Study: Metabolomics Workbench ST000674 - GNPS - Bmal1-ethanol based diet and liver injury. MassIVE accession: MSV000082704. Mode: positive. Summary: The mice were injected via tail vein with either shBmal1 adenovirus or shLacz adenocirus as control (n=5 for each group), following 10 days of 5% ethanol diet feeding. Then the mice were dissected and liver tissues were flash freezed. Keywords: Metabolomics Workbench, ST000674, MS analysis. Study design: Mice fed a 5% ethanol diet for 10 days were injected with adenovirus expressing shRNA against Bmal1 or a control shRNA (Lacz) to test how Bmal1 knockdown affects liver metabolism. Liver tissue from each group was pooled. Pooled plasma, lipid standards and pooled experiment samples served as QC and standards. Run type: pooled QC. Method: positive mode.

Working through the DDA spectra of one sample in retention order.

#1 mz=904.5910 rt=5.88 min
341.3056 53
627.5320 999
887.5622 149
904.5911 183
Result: Ion C47H87NO13P+, likely [M+NH4]+ of C47H83O13P; structure open. Likely class: Glycerophospholipids.
Peaks:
  m/z 341.3056 C21H41O3+
  m/z 627.5320 C41H71O4+
  m/z 887.5622 C47H84O13P+
  m/z 904.5911 C47H87NO13P+ precursor

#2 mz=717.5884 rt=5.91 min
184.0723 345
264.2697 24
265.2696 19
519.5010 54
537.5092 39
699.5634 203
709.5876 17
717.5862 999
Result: Fragments are those of a sphingomyelin. Mass fits SM 35:1;O2, C40H81N2O6P, as [M+H]+.
Peaks:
  m/z 184.0723 C5H15NO4P+
  m/z 264.2697 C18H34N+
  m/z 717.5862 C40H82N2O6P+ precursor

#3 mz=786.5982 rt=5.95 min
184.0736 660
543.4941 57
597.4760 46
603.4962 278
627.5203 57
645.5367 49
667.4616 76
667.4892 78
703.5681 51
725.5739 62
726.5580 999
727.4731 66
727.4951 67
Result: Lipid: PC 36:2 (C44H84NO8P, [M+H]+).
Peaks:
  m/z 184.0736 C5H15NO4P+
  m/z 603.4962 C38H67O5+
  m/z 645.5367 C41H74O3P+
  m/z 726.5580 C42H79O7P+•

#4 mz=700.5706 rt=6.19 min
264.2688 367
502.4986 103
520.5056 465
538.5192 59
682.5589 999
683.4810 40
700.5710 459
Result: HexCer 18:1;O2/16:0, C40H77NO8, [M+H]+; hexosylceramide by its class-specific fragments.
Peaks:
  m/z 264.2688 C18H34N+
  m/z 502.4986 C34H64NO+
  m/z 520.5056 C34H66NO2+
  m/z 538.5192 C34H68NO3+
  m/z 682.5589 C40H76NO7+
  m/z 700.5710 C40H78NO8+ precursor

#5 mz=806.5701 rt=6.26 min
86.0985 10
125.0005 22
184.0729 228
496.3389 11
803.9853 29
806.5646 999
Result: PC 38:6, C46H80NO8P, [M+H]+; phosphatidylcholine by its class-specific fragments.
Peaks:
  m/z 125.0005 C2H6O4P+
  m/z 184.0729 C5H15NO4P+
  m/z 496.3389 C24H51NO7P+
  m/z 806.5646 C46H81NO8P+ precursor

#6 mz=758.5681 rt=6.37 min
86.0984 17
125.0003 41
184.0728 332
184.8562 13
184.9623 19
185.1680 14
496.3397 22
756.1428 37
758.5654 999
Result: phosphatidylcholine; PC 34:2; C42H80NO8P; [M+H]+.
Peaks:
  m/z 125.0003 C2H6O4P+
  m/z 184.0728 C5H15NO4P+
  m/z 496.3397 C24H51NO7P+
  m/z 758.5654 C42H81NO8P+ precursor

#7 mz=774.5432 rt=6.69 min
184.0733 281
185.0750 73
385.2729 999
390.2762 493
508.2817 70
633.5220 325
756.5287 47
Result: Ion formula C45H77NO7P+; adduct and structure open. Likely class: Glycerophospholipids.
Peaks:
  m/z 184.0733 C5H15NO4P+
  m/z 390.2762 C20H41NO4P+
  m/z 508.2817 C27H43NO6P+
  m/z 756.5287 C45H75NO6P+

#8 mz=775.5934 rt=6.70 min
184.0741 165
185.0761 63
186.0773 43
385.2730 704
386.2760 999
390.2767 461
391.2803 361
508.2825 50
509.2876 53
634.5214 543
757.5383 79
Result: No annotation.
